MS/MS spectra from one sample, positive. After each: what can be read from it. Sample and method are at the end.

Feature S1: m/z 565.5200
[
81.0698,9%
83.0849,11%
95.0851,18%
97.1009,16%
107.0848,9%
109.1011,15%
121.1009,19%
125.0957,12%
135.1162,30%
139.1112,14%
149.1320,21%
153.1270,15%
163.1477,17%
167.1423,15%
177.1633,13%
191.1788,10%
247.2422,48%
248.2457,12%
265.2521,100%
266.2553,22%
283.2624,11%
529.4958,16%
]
The ion is C36H69O4+. Likely class: Fatty Acyls. tR 8.3 min.
Annotated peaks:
  81.0698 = C6H9+
  83.0849 = C6H11+
  95.0851 = C7H11+
  97.1009 = C7H13+
  107.0848 = C8H11+
  109.1011 = C8H13+
  121.1009 = C9H13+
  125.0957 = C8H13O+
  135.1162 = C10H15+
  139.1112 = C9H15O+
  149.1320 = C11H17+
  153.1270 = C10H17O+
  163.1477 = C12H19+
  167.1423 = C11H19O+
  177.1633 = C13H21+
  191.1788 = C14H23+
  247.2422 = C18H31+
  265.2521 = C18H33O+
  283.2624 = C18H35O2+
  529.4958 = C36H65O2+ (2 H2O lost)

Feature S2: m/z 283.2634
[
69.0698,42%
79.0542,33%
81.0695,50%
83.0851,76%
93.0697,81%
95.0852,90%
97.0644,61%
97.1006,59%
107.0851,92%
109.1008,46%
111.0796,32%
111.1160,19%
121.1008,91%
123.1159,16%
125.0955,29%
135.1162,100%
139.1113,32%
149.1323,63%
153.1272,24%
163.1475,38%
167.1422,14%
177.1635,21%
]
The ion is C18H35O2+. tR 7.0 min.
Annotated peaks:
  69.0698 = C5H9+
  79.0542 = C6H7+
  81.0695 = C6H9+
  83.0851 = C6H11+
  93.0697 = C7H9+ (C11H26O2 lost)
  95.0852 = C7H11+ (C11H24O2 lost)
  97.0644 = C6H9O+ (C12H26O lost)
  97.1006 = C7H13+ (C11H22O2 lost)
  107.0851 = C8H11+ (C10H24O2 lost)
  109.1008 = C8H13+ (C10H22O2 lost)
  111.0796 = C7H11O+ (C11H24O lost)
  111.1160 = C8H15+ (C10H20O2 lost)
  121.1008 = C9H13+ (C9H22O2 lost)
  123.1159 = C9H15+ (C9H20O2 lost)
  125.0955 = C8H13O+ (C10H22O lost)
  135.1162 = C10H15+ (C8H20O2 lost)
  139.1113 = C9H15O+ (C9H20O lost)
  149.1323 = C11H17+ (C7H18O2 lost)
  153.1272 = C10H17O+ (C8H18O lost)
  167.1422 = C11H19O+ (C7H16O lost)

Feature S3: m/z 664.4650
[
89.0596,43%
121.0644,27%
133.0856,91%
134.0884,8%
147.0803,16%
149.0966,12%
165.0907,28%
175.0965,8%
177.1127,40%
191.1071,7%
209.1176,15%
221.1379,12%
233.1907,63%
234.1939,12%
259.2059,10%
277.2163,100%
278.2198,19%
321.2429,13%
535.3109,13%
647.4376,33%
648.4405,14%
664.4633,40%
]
Likely formula C34H62O11 ([M+NH4]+, ion C34H66NO11+). tR 6.7 min.
Chance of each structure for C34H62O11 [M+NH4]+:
  47% Oxtoxynol-10, CC(C)(C)CC(C)(C)c1ccc(OCCOCCOCCOCCOCCOCCOCCOCCOCCOCCO)cc1
  9% CCCCCCCCc1ccc(OCCOCCOCCOCCOCCOCCOCCOCCOCCOCCO)cc1
  3% CCCCCC(C)(C)c1ccc(OCCOCCOCCOCCOCCOCCOCCOCCOCCOCCO)cc1
  41% something else
Annotated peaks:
  89.0596 = C4H9O2+
  121.0644 = C8H9O+
  133.0856 = C6H13O3+
  147.0803 = C10H11O+
  165.0907 = C10H13O2+
  175.0965 = C8H15O4+
  221.1379 = C10H21O5+
  277.2163 = C18H29O2+
  321.2429 = C23H31N+•
  535.3109 = C26H47O11+ (C8H19N lost)
  664.4633 = C34H66NO11+ precursor

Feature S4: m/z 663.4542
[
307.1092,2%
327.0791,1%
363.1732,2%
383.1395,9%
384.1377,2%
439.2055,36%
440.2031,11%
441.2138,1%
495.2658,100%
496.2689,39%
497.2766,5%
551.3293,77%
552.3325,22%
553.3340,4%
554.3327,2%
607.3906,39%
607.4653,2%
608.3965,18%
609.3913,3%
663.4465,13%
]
[M+H]+, C42H63O4P, CC(C)(C)c1ccc(OP(=O)(Oc2ccc(C(C)(C)C)cc2C(C)(C)C)Oc2ccc(C(C)(C)C)cc2C(C)(C)C)c(C(C)(C)C)c1, Tris(2,4-di-tert-butylphenyl)phosphate [level 2]. Belongs to Organic phosphoric acids and derivatives. tR 10.9 min.
Annotated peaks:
  383.1395 = C22H24O4P+
  495.2658 = C30H40O4P+ (C12H24 lost)
  607.3906 = C38H56O4P+ (C4H8 lost)
  663.4465 = C42H64O4P+ precursor

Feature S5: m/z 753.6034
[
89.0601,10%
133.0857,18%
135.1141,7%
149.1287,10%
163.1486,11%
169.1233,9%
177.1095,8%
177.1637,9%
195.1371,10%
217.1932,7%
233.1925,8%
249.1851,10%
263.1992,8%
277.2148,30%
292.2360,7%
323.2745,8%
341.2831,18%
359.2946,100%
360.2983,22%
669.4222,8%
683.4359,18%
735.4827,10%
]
The ion is C48H81O6+. Likely class: Steroids and steroid derivatives. tR 6.9 min.
Annotated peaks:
  177.1637 = C13H21+
  195.1371 = C12H19O2+
  263.1992 = C17H27O2+
  277.2148 = C18H29O2+
  341.2831 = C24H37O+
  359.2946 = C24H39O2+

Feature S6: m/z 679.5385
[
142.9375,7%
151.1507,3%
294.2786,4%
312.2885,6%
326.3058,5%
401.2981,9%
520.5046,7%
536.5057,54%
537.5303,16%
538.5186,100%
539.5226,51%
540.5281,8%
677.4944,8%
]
Lipid PE-Cer 34:0;O3 (C36H75N2O7P, [M+H]+); chains and positions are not fixed. tR 9.3 min.
Annotated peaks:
  294.2786 = C19H36NO+
  312.2885 = C19H38NO2+
  538.5186 = C34H68NO3+ (C2H8NO4P lost)

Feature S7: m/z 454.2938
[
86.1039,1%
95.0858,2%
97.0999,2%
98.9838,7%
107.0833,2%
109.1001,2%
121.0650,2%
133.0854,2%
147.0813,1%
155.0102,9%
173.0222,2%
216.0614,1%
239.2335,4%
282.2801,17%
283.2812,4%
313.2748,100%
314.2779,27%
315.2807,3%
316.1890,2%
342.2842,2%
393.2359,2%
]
Level 3: LPE 16:0 | C21H44NO7P | [M+H]+. tR 6.4 min.
Annotated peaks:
  98.9838 = H4O4P+
  155.0102 = C3H8O5P+

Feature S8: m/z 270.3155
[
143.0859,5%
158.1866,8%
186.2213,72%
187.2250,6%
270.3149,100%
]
The ion is C18H40N+. Likely class: Organonitrogen compounds. tR 5.9 min.
Annotated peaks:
  186.2213 = C12H28N+ (C6H12 lost)
  270.3149 = C18H40N+ precursor

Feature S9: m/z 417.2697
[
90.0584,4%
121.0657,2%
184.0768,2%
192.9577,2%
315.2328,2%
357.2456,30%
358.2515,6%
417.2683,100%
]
Unassigned. tR 6.3 min.

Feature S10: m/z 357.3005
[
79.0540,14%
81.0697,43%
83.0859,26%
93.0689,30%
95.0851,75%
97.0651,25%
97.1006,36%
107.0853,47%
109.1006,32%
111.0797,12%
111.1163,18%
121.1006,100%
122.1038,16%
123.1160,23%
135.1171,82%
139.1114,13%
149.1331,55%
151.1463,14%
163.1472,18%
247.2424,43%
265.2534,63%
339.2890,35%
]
Lipid MG 18:1 (C21H40O4, [M+H]+), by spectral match. tR 7.9 min.
Annotated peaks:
  81.0697 = C6H9+
  83.0859 = C6H11+
  93.0689 = C7H9+
  95.0851 = C7H11+
  97.0651 = C6H9O+
  97.1006 = C7H13+
  107.0853 = C8H11+
  109.1006 = C8H13+
  111.0797 = C7H11O+
  111.1163 = C8H15+
  121.1006 = C9H13+
  123.1160 = C9H15+
  135.1171 = C10H15+
  139.1114 = C9H15O+
  163.1472 = C12H19+ (C9H22O4 lost)
  339.2890 = C21H39O3+ (H2O lost)

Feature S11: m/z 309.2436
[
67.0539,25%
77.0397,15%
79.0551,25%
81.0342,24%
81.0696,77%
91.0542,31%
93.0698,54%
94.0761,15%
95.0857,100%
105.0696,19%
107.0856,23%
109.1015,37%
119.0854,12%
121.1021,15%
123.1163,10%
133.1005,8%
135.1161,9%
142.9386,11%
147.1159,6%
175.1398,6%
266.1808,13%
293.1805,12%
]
The ion is C19H33O3+. tR 6.4 min.
Chance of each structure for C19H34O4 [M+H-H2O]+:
  11% Avocadyne Acetate, C#CCCCCCCCCCCCC(O)CC(O)COC(C)=O
  89% something else
Annotated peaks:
  67.0539 = C5H7+
  81.0342 = C5H5O+
  81.0696 = C6H9+
  91.0542 = C7H7+
  93.0698 = C7H9+
  95.0857 = C7H11+
  105.0696 = C8H9+
  107.0856 = C8H11+
  109.1015 = C8H13+
  119.0854 = C9H11+ (C10H22O3 lost)
  123.1163 = C9H15+ (C10H18O3 lost)
  133.1005 = C10H13+ (C9H20O3 lost)
  135.1161 = C10H15+ (C9H18O3 lost)
  147.1159 = C11H15+ (C8H18O3 lost)

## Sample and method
Organism or sample type: Homo sapiens
Mass spectrometer: maXis
Preparation in this study: Feces extracted in 50% MeOH with sulfamethazine, diluted 10x, C18 reversed-phase UHPLC on a Bruker maXis Impact QTOF.
Study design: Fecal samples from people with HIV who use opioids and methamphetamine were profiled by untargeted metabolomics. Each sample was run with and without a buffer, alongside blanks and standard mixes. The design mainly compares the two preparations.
Sample metadata: treatment: with buffer; method: C18 RP-UHPLC, Bruker maXis Impact; extract: 50% methanol; material: feces; clinical group: HIV infection with opioid and methamphetamine addiction
Study: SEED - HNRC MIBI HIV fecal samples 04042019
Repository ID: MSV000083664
